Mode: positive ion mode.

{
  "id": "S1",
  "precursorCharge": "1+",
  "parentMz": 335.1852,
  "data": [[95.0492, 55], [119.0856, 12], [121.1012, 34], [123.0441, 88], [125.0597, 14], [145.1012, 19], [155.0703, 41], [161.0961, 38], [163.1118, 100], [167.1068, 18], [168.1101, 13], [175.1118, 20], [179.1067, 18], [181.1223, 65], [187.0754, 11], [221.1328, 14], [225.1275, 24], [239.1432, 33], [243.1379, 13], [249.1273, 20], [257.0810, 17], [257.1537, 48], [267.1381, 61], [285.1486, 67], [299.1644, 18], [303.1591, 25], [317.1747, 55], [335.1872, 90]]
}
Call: The ion is C19H27O5+. Observed at 4.8 min.
Peaks: 335.1872 = C19H27O5+ precursor; 317.1747 = C19H25O4+ loss of H2O; 303.1591 = C18H23O4+ loss of CH4O; 299.1644 = C19H23O3+ loss of 2 H2O; 285.1486 = C18H21O3+ loss of CH6O2; 267.1381 = C18H19O2+ loss of CH8O3; 257.1537 = C17H21O2+ loss of C2H6O3; 249.1273 = C18H17O+ loss of CH10O4; 243.1379 = C16H19O2+ loss of C3H8O3; 239.1432 = C17H19O+ loss of C2H8O4; 225.1275 = C16H17O+; 221.1328 = C17H17+; 187.0754 = C12H11O2+; 181.1223 = C11H17O2+; 179.1067 = C11H15O2+; 175.1118 = C12H15O+; 167.1068 = C10H15O2+; 163.1118 = C11H15O+; 161.0961 = C11H13O+; 155.0703 = C8H11O3+; 145.1012 = C11H13+; 125.0597 = C7H9O2+; 123.0441 = C7H7O2+; 121.1012 = C9H13+; 119.0856 = C9H11+; 95.0492 = C6H7O+

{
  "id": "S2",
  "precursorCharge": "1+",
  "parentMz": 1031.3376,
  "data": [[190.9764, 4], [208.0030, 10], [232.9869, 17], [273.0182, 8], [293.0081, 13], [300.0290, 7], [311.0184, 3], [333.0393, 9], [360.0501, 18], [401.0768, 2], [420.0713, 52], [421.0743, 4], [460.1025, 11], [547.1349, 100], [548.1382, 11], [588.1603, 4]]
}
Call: Unassigned. Observed at 4.8 min.

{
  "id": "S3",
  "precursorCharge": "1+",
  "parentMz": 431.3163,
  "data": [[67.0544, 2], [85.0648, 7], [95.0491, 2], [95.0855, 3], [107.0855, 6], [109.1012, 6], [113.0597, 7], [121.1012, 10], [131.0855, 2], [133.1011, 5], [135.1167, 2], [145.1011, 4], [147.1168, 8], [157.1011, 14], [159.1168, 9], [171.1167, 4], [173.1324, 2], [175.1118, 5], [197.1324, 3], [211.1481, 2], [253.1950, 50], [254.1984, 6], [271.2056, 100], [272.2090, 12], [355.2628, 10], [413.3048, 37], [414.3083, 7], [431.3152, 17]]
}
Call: The ion is C27H43O4+. Class: Steroids and steroid derivatives. Observed at 5.1 min.
Peaks: 431.3152 = C27H43O4+ precursor; 413.3048 = C27H41O3+ loss of H2O; 355.2628 = C24H35O2+ loss of C3H8O2; 271.2056 = C19H27O+; 253.1950 = C19H25+; 175.1118 = C12H15O+; 171.1167 = C13H15+; 159.1168 = C12H15+; 157.1011 = C12H13+; 147.1168 = C11H15+; 145.1011 = C11H13+; 133.1011 = C10H13+; 121.1012 = C9H13+; 113.0597 = C6H9O2+; 109.1012 = C8H13+; 107.0855 = C8H11+; 85.0648 = C5H9O+

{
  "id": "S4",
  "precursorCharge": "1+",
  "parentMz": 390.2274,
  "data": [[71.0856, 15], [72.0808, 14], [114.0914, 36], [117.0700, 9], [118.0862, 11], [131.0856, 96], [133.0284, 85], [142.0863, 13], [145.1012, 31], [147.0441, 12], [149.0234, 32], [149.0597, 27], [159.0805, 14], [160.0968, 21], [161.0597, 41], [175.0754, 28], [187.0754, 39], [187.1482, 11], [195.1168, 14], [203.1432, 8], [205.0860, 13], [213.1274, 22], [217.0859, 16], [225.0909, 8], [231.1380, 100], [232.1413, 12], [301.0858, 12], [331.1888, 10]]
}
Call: The ion is C22H32NO5+. Class: Naphthofurans. Observed at 5.0 min.
Peaks: 231.1380 = C15H19O2+; 217.0859 = C13H13O3+; 213.1274 = C15H17O+; 205.0860 = C12H13O3+; 203.1432 = C14H19O+; 195.1168 = C15H15+; 187.1482 = C14H19+; 187.0754 = C12H11O2+; 175.0754 = C11H11O2+; 161.0597 = C10H9O2+; 160.0968 = C7H14NO3+; 159.0805 = C11H11O+; 149.0597 = C9H9O2+; 149.0234 = C8H5O3+; 147.0441 = C9H7O2+; 145.1012 = C11H13+; 142.0863 = C7H12NO2+; 133.0284 = C8H5O2+; 131.0856 = C10H11+; 118.0862 = C5H12NO2+; 117.0700 = C9H9+; 114.0914 = C6H12NO+; 72.0808 = C4H10N+; 71.0856 = C5H11+

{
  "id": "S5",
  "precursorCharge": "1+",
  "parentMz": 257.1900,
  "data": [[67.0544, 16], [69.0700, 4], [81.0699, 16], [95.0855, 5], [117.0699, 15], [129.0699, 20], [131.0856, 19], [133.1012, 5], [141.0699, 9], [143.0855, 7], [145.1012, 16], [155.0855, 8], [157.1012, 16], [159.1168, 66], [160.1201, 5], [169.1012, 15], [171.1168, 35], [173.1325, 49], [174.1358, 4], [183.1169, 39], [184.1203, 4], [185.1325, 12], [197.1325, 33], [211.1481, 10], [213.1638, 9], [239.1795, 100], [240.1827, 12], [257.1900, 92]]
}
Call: The ion is C18H25O+. Observed at 5.0 min.
Peaks: 257.1900 = C18H25O+ precursor; 239.1795 = C18H23+ loss of H2O; 213.1638 = C16H21+ loss of C2H4O; 211.1481 = C16H19+ loss of C2H6O; 197.1325 = C15H17+ loss of C3H8O; 185.1325 = C14H17+ loss of C4H8O; 183.1169 = C14H15+ loss of C4H10O; 173.1325 = C13H17+ loss of C5H8O; 171.1168 = C13H15+ loss of C5H10O; 169.1012 = C13H13+ loss of C5H12O; 159.1168 = C12H15+ loss of C6H10O; 157.1012 = C12H13+; 155.0855 = C12H11+; 145.1012 = C11H13+; 143.0855 = C11H11+; 141.0699 = C11H9+; 133.1012 = C10H13+; 131.0856 = C10H11+; 129.0699 = C10H9+; 117.0699 = C9H9+; 95.0855 = C7H11+; 81.0699 = C6H9+; 69.0700 = C5H9+; 67.0544 = C5H7+

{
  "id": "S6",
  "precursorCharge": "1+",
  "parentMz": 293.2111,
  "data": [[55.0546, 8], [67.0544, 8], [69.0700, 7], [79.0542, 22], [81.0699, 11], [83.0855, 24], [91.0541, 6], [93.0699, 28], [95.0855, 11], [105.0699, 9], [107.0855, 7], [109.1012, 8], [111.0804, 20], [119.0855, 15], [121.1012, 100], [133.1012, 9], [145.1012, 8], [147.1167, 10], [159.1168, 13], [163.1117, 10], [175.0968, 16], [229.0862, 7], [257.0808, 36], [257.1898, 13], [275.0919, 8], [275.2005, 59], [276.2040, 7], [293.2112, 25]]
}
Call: The ion is C18H29O3+. Observed at 4.8 min.
Peaks: 293.2112 = C18H29O3+ precursor; 275.2005 = C18H27O2+ loss of H2O; 257.1898 = C18H25O+ loss of 2 H2O; 163.1117 = C11H15O+; 159.1168 = C12H15+; 147.1167 = C11H15+; 145.1012 = C11H13+; 133.1012 = C10H13+; 121.1012 = C9H13+; 119.0855 = C9H11+; 111.0804 = C7H11O+; 109.1012 = C8H13+; 107.0855 = C8H11+; 105.0699 = C8H9+; 95.0855 = C7H11+; 93.0699 = C7H9+; 91.0541 = C7H7+; 83.0855 = C6H11+; 81.0699 = C6H9+; 79.0542 = C6H7+; 69.0700 = C5H9+; 67.0544 = C5H7+; 55.0546 = C4H7+

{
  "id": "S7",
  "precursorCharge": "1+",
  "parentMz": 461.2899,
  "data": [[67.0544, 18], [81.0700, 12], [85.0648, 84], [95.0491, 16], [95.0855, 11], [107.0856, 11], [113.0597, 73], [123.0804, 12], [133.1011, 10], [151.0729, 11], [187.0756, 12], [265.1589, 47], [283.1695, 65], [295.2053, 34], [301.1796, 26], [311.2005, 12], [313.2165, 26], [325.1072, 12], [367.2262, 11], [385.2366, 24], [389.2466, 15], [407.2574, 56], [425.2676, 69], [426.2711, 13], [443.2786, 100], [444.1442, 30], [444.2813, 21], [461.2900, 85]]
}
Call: The ion is C27H41O6+. Observed at 4.9 min.
Peaks: 461.2900 = C27H41O6+ precursor; 443.2786 = C27H39O5+ loss of H2O; 425.2676 = C27H37O4+ loss of 2 H2O; 407.2574 = C27H35O3+ loss of 3 H2O; 389.2466 = C27H33O2+ loss of H8O4; 385.2366 = C24H33O4+ loss of C3H8O2; 367.2262 = C24H31O3+ loss of C3H10O3; 313.2165 = C21H29O2+; 311.2005 = C21H27O2+; 301.1796 = C19H25O3+; 295.2053 = C21H27O+; 283.1695 = C19H23O2+; 187.0756 = C12H11O2+; 133.1011 = C10H13+; 123.0804 = C8H11O+; 113.0597 = C6H9O2+; 107.0856 = C8H11+; 95.0855 = C7H11+; 95.0491 = C6H7O+; 85.0648 = C5H9O+; 81.0700 = C6H9+; 67.0544 = C5H7+

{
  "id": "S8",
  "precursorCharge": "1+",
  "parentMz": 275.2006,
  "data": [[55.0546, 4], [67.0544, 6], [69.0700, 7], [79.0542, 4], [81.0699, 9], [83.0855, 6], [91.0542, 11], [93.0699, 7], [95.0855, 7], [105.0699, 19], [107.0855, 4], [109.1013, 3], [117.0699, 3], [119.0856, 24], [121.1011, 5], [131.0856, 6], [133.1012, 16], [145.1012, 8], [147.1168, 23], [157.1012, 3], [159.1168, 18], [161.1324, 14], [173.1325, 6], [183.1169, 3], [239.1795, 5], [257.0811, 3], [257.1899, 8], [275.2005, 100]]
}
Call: The ion is C18H27O2+. Class: Fatty Acyls. Co-elutes with S6, which gives this ion as a fragment: possibly formed in the source. Observed at 4.8 min.
Peaks: 275.2005 = C18H27O2+ precursor; 257.1899 = C18H25O+ loss of H2O; 239.1795 = C18H23+ loss of 2 H2O; 173.1325 = C13H17+; 161.1324 = C12H17+; 159.1168 = C12H15+; 157.1012 = C12H13+; 147.1168 = C11H15+; 145.1012 = C11H13+; 133.1012 = C10H13+; 131.0856 = C10H11+; 121.1011 = C9H13+; 119.0856 = C9H11+; 117.0699 = C9H9+; 109.1013 = C8H13+; 107.0855 = C8H11+; 105.0699 = C8H9+; 95.0855 = C7H11+; 93.0699 = C7H9+; 91.0542 = C7H7+; 83.0855 = C6H11+; 81.0699 = C6H9+; 79.0542 = C6H7+; 69.0700 = C5H9+; 67.0544 = C5H7+; 55.0546 = C4H7+

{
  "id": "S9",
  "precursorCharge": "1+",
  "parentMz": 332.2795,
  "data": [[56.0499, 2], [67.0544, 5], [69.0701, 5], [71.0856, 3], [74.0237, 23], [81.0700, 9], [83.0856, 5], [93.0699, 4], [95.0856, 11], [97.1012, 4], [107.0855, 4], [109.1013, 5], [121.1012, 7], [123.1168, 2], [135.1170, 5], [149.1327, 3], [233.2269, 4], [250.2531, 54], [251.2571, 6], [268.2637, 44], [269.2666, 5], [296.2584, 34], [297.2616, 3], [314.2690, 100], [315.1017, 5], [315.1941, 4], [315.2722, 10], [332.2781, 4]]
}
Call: Likely formula C18H37NO4 ([M+H]+, ion C18H38NO4+). Class: Fatty Acyls. Observed at 4.9 min.
Candidates for C18H37NO4 [M+H]+, with the chance of each: 10% Simplifungin, CCCCCCC(O)CCCCCCCCC(O)C(N)C(=O)O; 3% CCCCCCCCCCCCCC(O)CC(O)C(N)C(=O)O (in silico); 87% none of these
Peaks: 332.2781 = C18H38NO4+ precursor; 314.2690 = C18H36NO3+ loss of H2O; 296.2584 = C18H34NO2+ loss of 2 H2O; 268.2637 = C17H34NO+ loss of CH2O2 + H2O; 250.2531 = C17H32N+ loss of CH6O4; 135.1170 = C10H15+; 121.1012 = C9H13+; 109.1013 = C8H13+; 95.0856 = C7H11+; 83.0856 = C6H11+; 81.0700 = C6H9+; 74.0237 = C2H4NO2+; 69.0701 = C5H9+; 67.0544 = C5H7+

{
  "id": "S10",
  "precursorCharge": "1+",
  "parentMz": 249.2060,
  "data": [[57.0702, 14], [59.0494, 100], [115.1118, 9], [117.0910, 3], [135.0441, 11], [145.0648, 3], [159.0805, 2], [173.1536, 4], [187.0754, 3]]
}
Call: Likely formula C13H28O4 ([M+H]+, ion C13H29O4+). Class: Organooxygen compounds. Observed at 4.9 min.
Candidates for C13H28O4 [M+H]+, with the chance of each: 11% Tri(propylene glycol) butyl ether, CCCCOCC(C)OCC(C)OCC(C)O; 4% 2-[2-(2-butoxypropoxy)propoxy]propan-1-ol, CCCCOC(C)COC(C)COC(C)CO; 3% 3-[3-(3-butoxypropoxy)propoxy]propan-1-ol, CCCCOCCCOCCCOCCCO; 82% none of these
Peaks: 173.1536 = C10H21O2+ loss of C3H8O2; 115.1118 = C7H15O+; 59.0494 = C3H7O+; 57.0702 = C4H9+

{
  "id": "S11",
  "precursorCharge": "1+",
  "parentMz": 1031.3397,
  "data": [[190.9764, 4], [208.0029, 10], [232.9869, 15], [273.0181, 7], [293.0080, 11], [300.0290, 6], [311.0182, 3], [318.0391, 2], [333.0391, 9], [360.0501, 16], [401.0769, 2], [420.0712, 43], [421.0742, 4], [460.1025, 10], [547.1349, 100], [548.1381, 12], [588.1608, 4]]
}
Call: Unknown. Observed at 5.0 min.

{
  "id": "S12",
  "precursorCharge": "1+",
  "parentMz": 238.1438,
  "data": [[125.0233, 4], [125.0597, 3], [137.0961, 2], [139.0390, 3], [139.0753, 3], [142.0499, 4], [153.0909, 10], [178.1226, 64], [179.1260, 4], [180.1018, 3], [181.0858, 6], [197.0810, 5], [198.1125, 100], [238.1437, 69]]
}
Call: The ion is C13H20NO3+. Observed at 4.8 min.
Peaks: 238.1437 = C13H20NO3+ precursor; 198.1125 = C10H16NO3+ loss of C3H4; 181.0858 = C10H13O3+ loss of C3H7N; 178.1226 = C11H16NO+ loss of C2H4O2; 153.0909 = C9H13O2+ loss of C4H7NO; 125.0233 = C6H5O3+

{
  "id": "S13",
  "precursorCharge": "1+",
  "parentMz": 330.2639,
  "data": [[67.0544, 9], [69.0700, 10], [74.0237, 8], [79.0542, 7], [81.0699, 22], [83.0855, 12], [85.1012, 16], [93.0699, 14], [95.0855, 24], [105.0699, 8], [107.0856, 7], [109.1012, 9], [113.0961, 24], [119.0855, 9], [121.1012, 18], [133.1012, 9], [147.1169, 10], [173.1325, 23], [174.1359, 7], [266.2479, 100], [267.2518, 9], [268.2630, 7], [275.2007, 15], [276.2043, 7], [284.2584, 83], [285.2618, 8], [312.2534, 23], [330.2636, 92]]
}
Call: Likely formula C18H35NO4 ([M+H]+, ion C18H36NO4+). Observed at 5.0 min.
Candidates for C18H35NO4 [M+H]+, with the chance of each: 19% 2-aminooctadecanedioic acid, NC(CCCCCCCCCCCCCCCC(=O)O)C(=O)O; 81% none of these
Peaks: 330.2636 = C18H36NO4+ precursor; 312.2534 = C18H34NO3+ loss of H2O; 284.2584 = C17H34NO2+ loss of CH2O2; 268.2630 = C17H34NO+ loss of CH2O3; 266.2479 = C17H32NO+ loss of CH2O2 + H2O; 173.1325 = C13H17+; 147.1169 = C11H15+; 133.1012 = C10H13+; 121.1012 = C9H13+; 119.0855 = C9H11+; 113.0961 = C7H13O+; 109.1012 = C8H13+; 107.0856 = C8H11+; 105.0699 = C8H9+; 95.0855 = C7H11+; 93.0699 = C7H9+; 85.1012 = C6H13+; 83.0855 = C6H11+; 81.0699 = C6H9+; 79.0542 = C6H7+; 74.0237 = C2H4NO2+; 69.0700 = C5H9+; 67.0544 = C5H7+

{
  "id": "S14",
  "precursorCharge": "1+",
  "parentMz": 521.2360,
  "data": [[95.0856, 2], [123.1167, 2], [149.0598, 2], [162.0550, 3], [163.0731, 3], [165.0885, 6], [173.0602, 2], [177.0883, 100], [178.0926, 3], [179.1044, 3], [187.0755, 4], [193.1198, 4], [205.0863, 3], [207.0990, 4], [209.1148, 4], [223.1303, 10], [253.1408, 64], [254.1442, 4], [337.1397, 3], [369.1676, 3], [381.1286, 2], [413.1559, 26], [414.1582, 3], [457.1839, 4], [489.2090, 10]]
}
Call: Unknown. Observed at 4.9 min.

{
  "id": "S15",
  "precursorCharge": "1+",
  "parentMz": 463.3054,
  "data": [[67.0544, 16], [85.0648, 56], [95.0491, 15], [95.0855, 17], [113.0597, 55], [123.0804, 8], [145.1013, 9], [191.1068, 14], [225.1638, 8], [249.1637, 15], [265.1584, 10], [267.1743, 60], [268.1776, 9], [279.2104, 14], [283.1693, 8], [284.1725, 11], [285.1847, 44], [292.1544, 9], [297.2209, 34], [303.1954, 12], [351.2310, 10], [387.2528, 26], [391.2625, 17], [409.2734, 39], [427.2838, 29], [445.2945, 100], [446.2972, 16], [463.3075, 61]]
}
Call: The ion is C27H43O6+. Class: Steroids and steroid derivatives. Observed at 5.0 min.
Peaks: 463.3075 = C27H43O6+ precursor; 445.2945 = C27H41O5+ loss of H2O; 427.2838 = C27H39O4+ loss of 2 H2O; 409.2734 = C27H37O3+ loss of 3 H2O; 391.2625 = C27H35O2+ loss of H8O4; 387.2528 = C24H35O4+ loss of C3H8O2; 351.2310 = C24H31O2+; 303.1954 = C19H27O3+; 297.2209 = C21H29O+; 285.1847 = C19H25O2+; 249.1637 = C19H21+; 225.1638 = C17H21+; 191.1068 = C12H15O2+; 145.1013 = C11H13+; 123.0804 = C8H11O+; 113.0597 = C6H9O2+; 95.0855 = C7H11+; 95.0491 = C6H7O+; 85.0648 = C5H9O+; 67.0544 = C5H7+

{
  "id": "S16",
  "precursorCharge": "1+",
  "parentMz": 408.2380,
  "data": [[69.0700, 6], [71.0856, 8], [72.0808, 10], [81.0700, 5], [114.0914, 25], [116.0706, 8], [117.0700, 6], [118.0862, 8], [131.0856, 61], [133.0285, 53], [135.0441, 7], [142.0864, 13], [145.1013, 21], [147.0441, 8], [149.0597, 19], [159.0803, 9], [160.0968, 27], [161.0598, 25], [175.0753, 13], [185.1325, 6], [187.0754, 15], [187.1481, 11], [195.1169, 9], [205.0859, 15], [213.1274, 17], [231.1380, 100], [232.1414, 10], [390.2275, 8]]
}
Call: Likely formula C22H33NO6 ([M+H]+, ion C22H34NO6+). Class: Naphthofurans. Observed at 5.0 min.
Candidates for C22H33NO6 [M+H]+, with the chance of each: 46% Berkedrimane B, CC(=O)NC(C(=O)OC1CCC(C)(C)C2CC=C3C(=O)OCC3(O)C12C)C(C)C; 8% Minioluteumide D, CC(=O)NC(C(=O)OC1CCC(C)(C)C2CC(O)C3=C(COC3=O)C12C)C(C)C; 46% none of these
Peaks: 390.2275 = C22H32NO5+ loss of H2O; 231.1380 = C15H19O2+; 213.1274 = C15H17O+; 205.0859 = C12H13O3+; 195.1169 = C15H15+; 187.1481 = C14H19+; 187.0754 = C12H11O2+; 185.1325 = C14H17+; 175.0753 = C11H11O2+; 161.0598 = C10H9O2+; 160.0968 = C7H14NO3+; 159.0803 = C11H11O+; 149.0597 = C9H9O2+; 147.0441 = C9H7O2+; 145.1013 = C11H13+; 142.0864 = C7H12NO2+; 135.0441 = C8H7O2+; 133.0285 = C8H5O2+; 131.0856 = C10H11+; 118.0862 = C5H12NO2+; 117.0700 = C9H9+; 116.0706 = C5H10NO2+; 114.0914 = C6H12NO+; 81.0700 = C6H9+; 72.0808 = C4H10N+; 71.0856 = C5H11+; 69.0700 = C5H9+

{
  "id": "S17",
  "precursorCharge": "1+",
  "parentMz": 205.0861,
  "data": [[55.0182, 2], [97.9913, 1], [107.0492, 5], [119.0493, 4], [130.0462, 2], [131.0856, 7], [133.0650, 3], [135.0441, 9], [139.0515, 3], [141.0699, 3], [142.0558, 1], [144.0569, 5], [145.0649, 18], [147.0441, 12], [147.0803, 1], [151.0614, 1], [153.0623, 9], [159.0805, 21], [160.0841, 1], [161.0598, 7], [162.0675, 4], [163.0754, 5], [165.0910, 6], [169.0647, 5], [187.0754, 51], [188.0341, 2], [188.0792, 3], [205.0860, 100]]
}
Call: The ion is C12H13O3+. Observed at 4.8 min.
Peaks: 205.0860 = C12H13O3+ precursor; 187.0754 = C12H11O2+ loss of H2O; 169.0647 = C12H9O+ loss of 2 H2O; 163.0754 = C10H11O2+ loss of C2H2O; 161.0598 = C10H9O2+ loss of C2H4O; 159.0805 = C11H11O+ loss of CH2O2; 147.0441 = C9H7O2+ loss of C3H6O; 145.0649 = C10H9O+ loss of C2H4O2; 144.0569 = C10H8O+•; 141.0699 = C11H9+ loss of CH2O2 + H2O; 135.0441 = C8H7O2+ loss of C4H6O; 133.0650 = C9H9O+ loss of C3H4O2; 131.0856 = C10H11+ loss of C2H2O3; 119.0493 = C8H7O+ loss of C4H6O2; 107.0492 = C7H7O+ loss of C5H6O2

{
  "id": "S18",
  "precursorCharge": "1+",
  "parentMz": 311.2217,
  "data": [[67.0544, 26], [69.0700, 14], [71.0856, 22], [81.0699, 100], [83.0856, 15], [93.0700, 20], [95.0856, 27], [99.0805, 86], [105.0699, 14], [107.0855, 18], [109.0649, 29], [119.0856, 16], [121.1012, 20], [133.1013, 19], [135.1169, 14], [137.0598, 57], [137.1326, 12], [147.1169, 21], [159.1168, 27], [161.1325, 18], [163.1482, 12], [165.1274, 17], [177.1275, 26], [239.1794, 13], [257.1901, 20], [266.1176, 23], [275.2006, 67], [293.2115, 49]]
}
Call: The ion is C18H31O4+. Observed at 4.9 min.
Peaks: 293.2115 = C18H29O3+ loss of H2O; 275.2006 = C18H27O2+ loss of 2 H2O; 257.1901 = C18H25O+ loss of 3 H2O; 239.1794 = C18H23+ loss of H8O4; 177.1275 = C12H17O+; 165.1274 = C11H17O+; 163.1482 = C12H19+; 161.1325 = C12H17+; 159.1168 = C12H15+; 147.1169 = C11H15+; 137.1326 = C10H17+; 137.0598 = C8H9O2+; 135.1169 = C10H15+; 133.1013 = C10H13+; 121.1012 = C9H13+; 119.0856 = C9H11+; 109.0649 = C7H9O+; 107.0855 = C8H11+; 105.0699 = C8H9+; 99.0805 = C6H11O+; 95.0856 = C7H11+; 93.0700 = C7H9+; 83.0856 = C6H11+; 81.0699 = C6H9+; 71.0856 = C5H11+; 69.0700 = C5H9+; 67.0544 = C5H7+

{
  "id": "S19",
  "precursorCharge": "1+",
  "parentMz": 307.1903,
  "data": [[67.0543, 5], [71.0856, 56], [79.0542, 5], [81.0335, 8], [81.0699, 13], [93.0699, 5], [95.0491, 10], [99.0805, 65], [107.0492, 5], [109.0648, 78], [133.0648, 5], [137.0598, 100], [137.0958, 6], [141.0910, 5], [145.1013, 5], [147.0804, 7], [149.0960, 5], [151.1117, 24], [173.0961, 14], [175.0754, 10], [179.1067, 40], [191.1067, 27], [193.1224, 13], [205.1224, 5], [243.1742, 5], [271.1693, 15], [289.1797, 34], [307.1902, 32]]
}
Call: The ion is C18H27O4+. Observed at 4.9 min.
Peaks: 307.1902 = C18H27O4+ precursor; 289.1797 = C18H25O3+ loss of H2O; 271.1693 = C18H23O2+ loss of 2 H2O; 243.1742 = C17H23O+ loss of CH2O2 + H2O; 205.1224 = C13H17O2+; 193.1224 = C12H17O2+; 191.1067 = C12H15O2+; 179.1067 = C11H15O2+; 175.0754 = C11H11O2+; 173.0961 = C12H13O+; 151.1117 = C10H15O+; 149.0960 = C10H13O+; 147.0804 = C10H11O+; 145.1013 = C11H13+; 141.0910 = C8H13O2+; 137.0958 = C9H13O+; 137.0598 = C8H9O2+; 133.0648 = C9H9O+; 109.0648 = C7H9O+; 107.0492 = C7H7O+; 99.0805 = C6H11O+; 95.0491 = C6H7O+; 93.0699 = C7H9+; 81.0699 = C6H9+; 81.0335 = C5H5O+; 79.0542 = C6H7+; 71.0856 = C5H11+; 67.0543 = C5H7+

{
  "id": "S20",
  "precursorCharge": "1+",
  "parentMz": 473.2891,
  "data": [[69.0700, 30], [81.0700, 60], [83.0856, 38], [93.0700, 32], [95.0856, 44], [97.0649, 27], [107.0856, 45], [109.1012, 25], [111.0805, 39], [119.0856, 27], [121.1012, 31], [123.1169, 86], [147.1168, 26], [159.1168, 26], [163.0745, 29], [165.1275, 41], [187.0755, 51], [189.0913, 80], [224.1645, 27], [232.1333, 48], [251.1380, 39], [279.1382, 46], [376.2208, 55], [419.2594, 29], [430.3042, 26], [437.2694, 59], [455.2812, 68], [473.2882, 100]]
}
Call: The ion is C28H41O6+. Observed at 4.8 min.
Peaks: 473.2882 = C28H41O6+ precursor; 437.2694 = C28H37O4+ loss of 2 H2O; 419.2594 = C28H35O3+ loss of 3 H2O; 189.0913 = C12H13O2+; 187.0755 = C12H11O2+; 165.1275 = C11H17O+; 163.0745 = C10H11O2+; 159.1168 = C12H15+; 147.1168 = C11H15+; 123.1169 = C9H15+; 121.1012 = C9H13+; 119.0856 = C9H11+; 111.0805 = C7H11O+; 109.1012 = C8H13+; 107.0856 = C8H11+; 97.0649 = C6H9O+; 95.0856 = C7H11+; 93.0700 = C7H9+; 83.0856 = C6H11+; 81.0700 = C6H9+; 69.0700 = C5H9+

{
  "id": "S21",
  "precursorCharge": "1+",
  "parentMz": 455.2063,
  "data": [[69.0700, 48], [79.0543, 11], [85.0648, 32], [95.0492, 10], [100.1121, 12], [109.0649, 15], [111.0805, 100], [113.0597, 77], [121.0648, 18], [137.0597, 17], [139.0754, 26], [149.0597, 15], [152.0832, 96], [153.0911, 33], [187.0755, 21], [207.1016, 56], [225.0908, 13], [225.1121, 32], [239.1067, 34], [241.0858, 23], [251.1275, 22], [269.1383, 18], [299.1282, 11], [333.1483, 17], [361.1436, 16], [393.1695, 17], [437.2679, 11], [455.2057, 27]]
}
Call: Tentative composition C26H31O7+. Observed at 4.9 min.
Peaks: 455.2057 = C26H31O7+ precursor; 393.1695 = C24H25O5+ loss of C2H6O2; 361.1436 = C23H21O4+ loss of C3H10O3; 333.1483 = C22H21O3+; 299.1282 = C18H19O4+; 269.1383 = C14H21O5+; 251.1275 = C14H19O4+; 241.0858 = C15H13O3+; 239.1067 = C16H15O2+; 225.1121 = C12H17O4+; 225.0908 = C15H13O2+; 207.1016 = C12H15O3+; 187.0755 = C12H11O2+; 153.0911 = C9H13O2+; 152.0832 = C9H12O2+•; 149.0597 = C9H9O2+; 139.0754 = C8H11O2+; 137.0597 = C8H9O2+; 121.0648 = C8H9O+; 113.0597 = C6H9O2+; 111.0805 = C7H11O+; 109.0649 = C7H9O+; 95.0492 = C6H7O+; 85.0648 = C5H9O+; 79.0543 = C6H7+; 69.0700 = C5H9+

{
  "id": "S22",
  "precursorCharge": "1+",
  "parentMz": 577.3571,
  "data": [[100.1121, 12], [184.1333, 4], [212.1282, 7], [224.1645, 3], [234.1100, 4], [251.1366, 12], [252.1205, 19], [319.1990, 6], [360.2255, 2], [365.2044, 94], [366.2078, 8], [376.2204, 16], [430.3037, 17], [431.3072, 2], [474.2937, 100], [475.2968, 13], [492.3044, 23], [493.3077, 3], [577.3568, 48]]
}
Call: Likely formula C28H50N4O7 ([M+Na]+, ion C28H50N4NaO7+). Observed at 4.8 min.
Peaks: 577.3568 = C28H50N4NaO7+ precursor; 492.3044 = C24H43N3NaO6+ loss of C4H7NO; 474.2937 = C24H41N3NaO5+; 430.3037 = C23H41N3NaO3+; 376.2204 = C18H31N3NaO4+; 319.1990 = C16H28N2NaO3+; 252.1205 = C11H19NNaO4+; 251.1366 = C11H20N2NaO3+; 212.1282 = C11H18NO3+; 184.1333 = C10H18NO2+; 100.1121 = C6H14N+

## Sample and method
Sample origin: Alternaria
Acquired on: Q Exactive
Material: fungal culture extract
Time: 3 weeks
Method: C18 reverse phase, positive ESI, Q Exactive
Extract: ethyl acetate
Project: Chemical and Genetic Fungal Diversity
Keywords: LCMS, ALTERNARIA
Accession: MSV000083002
